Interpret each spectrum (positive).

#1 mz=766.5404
120.966 7
146.001 7 C4H5NO3P+
164.006 9
184.074 30 C5H15NO4P+
313.278 11 C22H35N+•
622.493 17
623.509 49
624.463 8 C32H67NO8P+
624.508 14
624.549 9
625.522 100 C41H69O4+
626.520 30
719.469 7
720.462 11
762.502 23
763.514 39
764.512 18
766.535 54 precursor
ID: Composition C43H77NO8P+; not identified further. Likely class: Glycerophospholipids. Eluted at 10.9 min.

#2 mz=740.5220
91.055 6 C7H7+
123.119 7
137.094 6
175.149 7 C13H19+
184.074 90 C5H15NO4P+
203.181 7
239.243 6
287.821 6
313.274 16 C19H37O3+
314.276 7
330.277 7
599.502 100 C39H67O4+
600.508 27
601.528 7
603.533 9 C39H71O4+
680.521 7
738.498 9
740.521 66 precursor
ID: Composition C41H75NO8P+; not identified further. Likely class: Glycerophospholipids. Eluted at 11.3 min.

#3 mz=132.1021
86.097 100 C5H12N+
87.973 3
100.011 4
111.023 13
115.957 3
132.102 82 precursor
ID: Ion C6H14NO2+, likely [M+H]+ of C6H13NO2; structure open. Eluted at 11.3 min.
Candidates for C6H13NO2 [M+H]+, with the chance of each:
  0.27 Isoleucine, CCC(C)C(N)C(=O)O
  0.06 Leucine, CC(C)CC(N)C(=O)O
  0.67 something else

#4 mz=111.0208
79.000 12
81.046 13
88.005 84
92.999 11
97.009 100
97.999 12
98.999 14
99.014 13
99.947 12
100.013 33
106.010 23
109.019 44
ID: Unknown. Eluted at 10.8 min.

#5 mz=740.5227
91.053 2
93.072 2
95.087 4
119.086 2
184.076 5 C12H10NO+
203.179 8 C15H23+
239.236 2
240.241 3
282.286 2
313.274 23 C19H37O3+
314.278 4
330.277 6
361.275 2
599.504 100 C39H67O4+
600.505 42
601.509 8
738.463 3
740.524 53 precursor
ID: Composition C41H75NO8P+; not identified further. Likely class: Glycerophospholipids. Eluted at 10.6 min.

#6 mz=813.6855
124.999 6
184.074 100 C5H15NO4P+
185.076 11
186.076 8
187.084 1
341.304 3
625.515 1
626.523 2
627.528 8
628.543 2
629.544 1
806.569 3
809.579 17
810.500 1
810.586 10
811.586 3
811.665 2
813.686 14 precursor
ID: Level 3: SM 42:2;O2 | C47H93N2O6P | [M+H]+. Eluted at 11.2 min.

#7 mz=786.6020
125.001 3
184.074 100 C5H15NO4P+
185.077 7
186.083 2
599.517 1
782.567 3
783.577 5
784.487 2
784.584 2
786.602 28 precursor
ID: Level 3: PC 36:2 | C44H84NO8P | [M+H]+. Sum composition; the individual chains are not resolved. Eluted at 10.9 min.

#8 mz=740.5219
83.050 3
95.086 6 C7H11+
109.104 6
119.084 5
164.022 4
175.140 6
184.075 23 C12H10NO+
239.235 5
282.283 3
313.279 18
314.281 7
330.271 4
599.503 100 C39H67O4+
600.504 38
601.512 8
737.497 5
738.509 4
740.530 64 precursor
ID: Level 4: C41H75NO8P+. Eluted at 11.3 min.

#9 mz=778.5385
86.098 5
125.000 2
146.982 18
184.074 100 C5H15NO4P+
185.076 5
463.230 3
573.488 8 C37H65O4+
595.471 22
596.474 4
623.515 3
719.459 19
720.457 5 C40H67NO8P+
721.430 3
721.515 3
725.561 2
775.496 3
776.590 3
778.539 52 precursor
ID: [M+H]+ of PC 36:6, C44H76NO8P. Eluted at 10.7 min.

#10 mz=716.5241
107.089 3
124.120 3
134.110 4
184.075 66 C12H10NO+
185.080 4
221.201 3
263.236 6 C18H31O+
283.274 3
306.280 9 C20H36NO+
337.271 3
422.769 3
575.407 3
575.503 100 C37H67O4+
576.410 4
576.505 60
577.506 10
711.937 3
716.524 41 precursor
ID: Composition C39H75NO8P+; not identified further. Likely class: Glycerophospholipids. Eluted at 11.4 min.

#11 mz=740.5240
116.860 4
137.095 4 C9H13O+
184.074 42 C5H15NO4P+
203.175 8
239.241 5
243.212 4
313.273 29 C19H37O3+
314.279 5
330.280 15 C22H36NO+
331.288 7
368.312 4
599.348 4
599.506 100 C39H67O4+
600.509 36
601.510 12
717.834 4
737.492 6
740.522 71 precursor
ID: Composition C41H75NO8P+; not identified further. Likely class: Glycerophospholipids. Eluted at 11.3 min.

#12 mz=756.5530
86.097 1
125.000 4 C2H6O4P+
166.060 1
184.073 100 C5H15NO4P+
185.078 5
422.762 2
756.554 33 precursor
ID: [M+H]+ of PC 34:3, C42H78NO8P (rule-based lipid annotation). Eluted at 10.6 min.

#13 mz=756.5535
125.000 3
184.074 100 C5H15NO4P+
185.077 8
186.079 2
756.557 36 precursor
ID: Ion C42H79NO8P+, likely [M+H]+ of C42H78NO8P; structure open. Likely class: Glycerophospholipids. Eluted at 10.5 min.

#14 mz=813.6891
86.096 2
125.001 3
184.074 100 C5H15NO4P+
185.077 16
186.079 10
187.078 2
264.270 3
627.534 14
628.534 4
629.478 3
753.459 3
806.561 2
809.576 18
810.513 3
810.584 10
811.599 4
811.665 2
813.681 11 precursor
ID: sphingomyelin; SM 42:2;O2; C47H93N2O6P; [M+H]+. Only the total of carbons and double bonds is known. Eluted at 11.1 min.

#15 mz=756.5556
124.999 3
126.007 1
184.074 100 C5H15NO4P+
185.078 4
756.550 28 precursor
ID: Ion C42H79NO8P+, likely [M+H]+ of C42H78NO8P; structure open. Likely class: Glycerophospholipids. Eluted at 11.1 min.

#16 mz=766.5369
123.121 5
146.980 2
149.131 3
184.072 11 C9H12O4+•
313.267 3
339.287 3
356.293 3
387.297 3
622.479 4
623.506 23 C41H67O4+
624.500 16 C40H66NO4+
625.519 100 C41H69O4+
626.522 38
627.521 5
762.510 7
763.504 23
764.523 24
766.538 93 precursor
ID: Composition C43H77NO8P+; not identified further. Eluted at 11.0 min.

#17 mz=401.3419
95.085 4 C7H11+
97.065 12 C6H9O+
109.066 4 C7H9O+
109.101 3 C8H13+
111.118 4
125.061 3
145.100 3
149.092 4
159.119 3
163.109 3
175.149 4
177.127 20 C12H17O+
207.211 3 C15H27+
287.272 4 C21H35+
365.319 6 C27H41+
383.330 26 C27H43O+
384.340 8 C27H44O+•
401.343 100 precursor
ID: Composition C27H45O2+; not identified further. Eluted at 11.4 min.
Candidates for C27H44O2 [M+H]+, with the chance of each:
  0.25 alfacalcidol, C=C1C(=CC=C2CCCC3(C)C2CCC3C(C)CCCC(C)C)CC(O)CC1O
  0.09 7-Dehydrocholesterol 5,6-oxide, CC(C)CCCC(C)C1CCC2C3=CC4OC45CC(O)CCC5(C)C3CCC21C
  0.09 cholesta-5,7-dien-3beta,25-diol, CC(CCCC(C)(C)O)C1CCC2C3=CC=C4CC(O)CCC4(C)C3CCC21C
  0.09 7-alpha-hydroxy-4-cholesten-3-one, CC(C)CCCC(C)C1CCC2C3C(O)CC4=CC(=O)CCC4(C)C3CCC12C
  0.04 7alpha-Hydroxy-4-cholesten-3-one, CC(C)CCCC(C)C1CCC2C3C(O)C=C4CC(=O)CCC4(C)C3CCC12C
  0.44 something else

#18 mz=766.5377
119.086 3
121.103 3
131.087 3
159.115 3
184.072 9 C5H15NO4P+
203.180 3
313.274 3
330.281 3
339.289 17 C21H39O3+
361.281 3
623.502 8
624.508 5
625.519 100 C41H69O4+
626.523 45
627.523 11
763.489 4
764.521 5
766.540 46 precursor
ID: Composition C43H77NO8P+; not identified further. Likely class: Glycerophospholipids. Eluted at 11.2 min.

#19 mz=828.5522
86.097 7 C5H12N+
146.982 20 C2H5NaO4P+
184.075 8
441.243 2 C30H33O3+
478.332 2
513.240 3 C27H39NaO6P+
550.321 1
623.505 9 C41H67O4+
624.509 4
645.486 49
646.489 19
647.490 6
769.479 37 C43H71NaO8P+
770.483 18
771.483 3
825.541 2
826.052 2
828.553 100 precursor
ID: Composition C46H80NNaO8P+; not identified further. Likely class: Glycerophospholipids. Eluted at 10.6 min.

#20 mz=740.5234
95.086 3
119.085 4
133.103 2
184.073 3
185.134 2
203.180 4
239.236 3
282.281 2
313.274 18 C19H37O3+
314.277 5
330.277 5
362.282 2
367.285 2
599.503 100 C39H67O4+
600.507 48
601.516 4
602.516 2
740.523 48 precursor
ID: Level 3: PE 36:4 | C41H74NO8P | [M+H]+. Eluted at 10.6 min.

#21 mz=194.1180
120.044 5 C7H6NO+
135.044 49 C8H7O2+
177.079 7
177.126 10
194.118 100 precursor
ID: Ion C11H16NO2+, likely [M+H]+ of C11H15NO2; structure open. Eluted at 11.2 min.
Candidates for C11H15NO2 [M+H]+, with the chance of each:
  0.06 CNC(C)Cc1cccc(C(=O)O)c1 (in silico)
  0.06 1,3-Benzodioxolylbutanamine, CCC(N)Cc1ccc2c(c1)OCO2
  0.04 N-(1,3-benzodioxol-5-ylmethyl)propan-2-amine, CC(C)NCc1ccc2c(c1)OCO2
  0.84 something else

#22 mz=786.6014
86.097 1
125.000 2
184.074 100 C5H15NO4P+
185.076 6
264.272 1
649.523 1
782.571 3
783.575 4
784.496 1
784.568 2
786.601 52 precursor
ID: Fragments are those of a phosphatidylcholine. Mass fits PC 36:2, C44H84NO8P, as [M+H]+. Eluted at 11.0 min.

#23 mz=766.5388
79.054 2
119.087 2
121.103 2
149.134 2
184.076 5
265.252 2
330.283 3
339.287 7
340.290 2
623.506 9 C41H67O4+
624.502 3
625.520 100 C41H69O4+
626.449 2
626.523 40
627.526 10
763.507 4
764.526 6
766.537 79 precursor
ID: Lipid: PE 38:5 (C43H76NO8P, [M+H]+). Eluted at 11.2 min.

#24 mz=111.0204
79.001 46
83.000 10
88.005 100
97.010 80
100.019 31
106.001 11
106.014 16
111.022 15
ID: Not annotated. Eluted at 10.9 min.

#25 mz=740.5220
119.086 2
137.134 1
184.074 2
203.180 3
239.236 3
282.281 1
313.274 18 C19H37O3+
314.278 4
330.278 3
361.270 1
367.288 2
599.503 100 C39H67O4+
600.507 41
601.510 9
740.523 84 precursor
ID: Level 3: PE 36:4 | C41H74NO8P | [M+H]+. Eluted at 10.8 min.

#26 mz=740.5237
93.072 3
95.086 4
119.087 4
184.075 15
185.074 3
203.179 4 C15H23+
239.236 4
269.225 2
313.274 21 C19H37O3+
314.281 4
330.279 5 C22H36NO+
361.275 3
599.420 3
599.503 100 C39H67O4+
600.506 46
601.509 6
738.474 5
740.523 57 precursor
ID: Composition C41H75NO8P+; not identified further. Likely class: Glycerophospholipids. Eluted at 10.5 min.

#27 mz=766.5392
143.089 4
146.983 5
184.074 12 C5H15NO4P+
239.225 3
313.265 3
356.297 4
454.289 3
622.485 4
623.502 14
624.501 7 C40H66NO4+
625.407 3
625.519 100 C41H69O4+
626.522 44
627.520 9
762.502 4
763.511 13
764.524 11
766.538 50 precursor
ID: Composition C43H77NO8P+; not identified further. Likely class: Glycerophospholipids. Eluted at 11.0 min.

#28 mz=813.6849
125.001 5 C2H6O4P+
146.982 2
184.073 100 C5H15NO4P+
185.076 17
186.078 7
187.082 2
341.305 2
625.523 2
627.535 9
628.538 3
645.484 2
806.566 4
809.582 16
810.525 3
810.591 11
811.589 3
811.666 3
813.684 11 precursor
ID: Ion C47H94N2O6P+, likely [M+H]+ of C47H93N2O6P; structure open. Likely class: Sphingolipids. Eluted at 11.2 min.

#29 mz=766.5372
95.085 3
119.087 3
149.134 2
184.073 4
313.277 3
330.276 4
339.289 14 C21H39O3+
340.290 2
361.288 3
387.288 2
623.503 10
624.521 4
625.518 100
626.522 45
627.528 8
763.511 2
764.514 6
766.538 68 precursor
ID: PE 38:5, C43H76NO8P, [M+H]+; phosphatidylethanolamine by its class-specific fragments. Eluted at 11.2 min.

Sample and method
Organism: Mus musculus
Acquired on: Bruker impact HD (Q-TOF)
Study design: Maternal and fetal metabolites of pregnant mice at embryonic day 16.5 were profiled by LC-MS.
This injection: time: embryonic day 16.5
Dataset: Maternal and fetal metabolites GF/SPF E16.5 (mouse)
Tags: Fetomaternal, Germ-Free, Pregnancy, Microbiome
